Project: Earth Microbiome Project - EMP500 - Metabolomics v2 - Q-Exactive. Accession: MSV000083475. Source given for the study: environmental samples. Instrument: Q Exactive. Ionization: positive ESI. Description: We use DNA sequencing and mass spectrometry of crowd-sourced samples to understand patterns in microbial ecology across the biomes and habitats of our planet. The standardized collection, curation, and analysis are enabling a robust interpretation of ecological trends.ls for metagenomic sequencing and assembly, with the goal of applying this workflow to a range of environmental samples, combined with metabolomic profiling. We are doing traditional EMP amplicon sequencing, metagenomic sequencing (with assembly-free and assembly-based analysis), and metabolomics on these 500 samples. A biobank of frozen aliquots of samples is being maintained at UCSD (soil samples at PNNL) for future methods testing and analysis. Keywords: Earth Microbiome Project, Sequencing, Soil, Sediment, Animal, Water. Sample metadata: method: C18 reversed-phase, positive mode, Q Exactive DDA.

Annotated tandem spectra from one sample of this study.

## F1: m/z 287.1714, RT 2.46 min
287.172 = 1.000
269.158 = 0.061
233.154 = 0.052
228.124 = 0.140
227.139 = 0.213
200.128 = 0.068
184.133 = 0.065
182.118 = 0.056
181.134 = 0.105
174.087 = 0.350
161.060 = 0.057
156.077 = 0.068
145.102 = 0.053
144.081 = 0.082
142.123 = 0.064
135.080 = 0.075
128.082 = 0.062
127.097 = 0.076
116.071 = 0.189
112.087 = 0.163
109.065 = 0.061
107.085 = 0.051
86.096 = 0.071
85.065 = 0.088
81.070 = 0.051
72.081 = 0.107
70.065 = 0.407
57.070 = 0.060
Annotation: Ion C12H23N4O4+, likely [M+H]+ of C12H22N4O4; structure open.
Peak assignments: 57.070 C4H9+; 70.065 C4H8N+; 72.081 C4H10N+; 81.070 C6H9+; 85.065 C5H9O+; 86.096 C5H12N+; 107.085 C8H11+; 109.065 C7H9O+; 112.087 C5H10N3+; 116.071 C5H10NO2+; 127.097 C5H11N4+; 128.082 C5H10N3O+; 135.080 C9H11O+; 142.123 C8H16NO+; 144.081 C10H10N+; 156.077 C6H10N3O2+; 161.060 C10H9O2+; 174.087 C6H12N3O3+; 181.134 C10H17N2O+; 182.118 C10H16NO2+; 184.133 C10H18NO2+; 200.128 C10H18NO3+; 227.139 C11H19N2O3+; 228.124 C11H18NO4+; 287.172 C12H23N4O4+ (precursor)

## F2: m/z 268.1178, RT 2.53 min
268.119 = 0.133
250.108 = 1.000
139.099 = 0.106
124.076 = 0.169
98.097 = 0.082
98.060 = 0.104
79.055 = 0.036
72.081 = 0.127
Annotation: Ion C13H18NO5+, likely [M+H]+ of C13H17NO5; structure open.
Chance of each structure for C13H17NO5 [M+H]+: O=C(O)C=C(CCC=CC(=O)N1CCCC1)C(=O)O (in silico) (0.16); none of these (0.84)
Peak assignments: 72.081 C4H10N+; 98.060 C5H8NO+; 98.097 C6H12N+; 124.076 C7H10NO+; 250.108 C13H16NO4+; 268.119 C13H18NO5+ (precursor)

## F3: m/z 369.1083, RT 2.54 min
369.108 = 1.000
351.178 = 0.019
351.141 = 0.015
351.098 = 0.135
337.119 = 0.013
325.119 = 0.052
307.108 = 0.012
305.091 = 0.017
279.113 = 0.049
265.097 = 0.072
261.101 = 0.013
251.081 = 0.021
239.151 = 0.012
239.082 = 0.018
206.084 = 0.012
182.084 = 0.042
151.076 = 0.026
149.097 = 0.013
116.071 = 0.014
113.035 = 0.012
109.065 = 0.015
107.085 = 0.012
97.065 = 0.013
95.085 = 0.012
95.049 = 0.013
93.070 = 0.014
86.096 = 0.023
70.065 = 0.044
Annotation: Ion C19H17N2O6+, likely [M+H]+ of C19H16N2O6; structure open.
Peak assignments: 70.065 C4H8N+; 93.070 C7H9+; 95.049 C6H7O+; 95.085 C7H11+; 97.065 C6H9O+; 107.085 C8H11+; 109.065 C7H9O+; 113.035 C4H5N2O2+; 116.071 C5H10NO2+; 151.076 C9H11O2+; 182.084 C12H10N2+•; 239.082 C14H11N2O2+; 251.081 C15H11N2O2+; 261.101 C17H13N2O+; 265.097 C16H13N2O2+; 279.113 C17H15N2O2+; 305.091 C18H13N2O3+; 307.108 C18H15N2O3+; 325.119 C18H17N2O4+; 351.098 C19H15N2O5+; 369.108 C19H17N2O6+ (precursor)
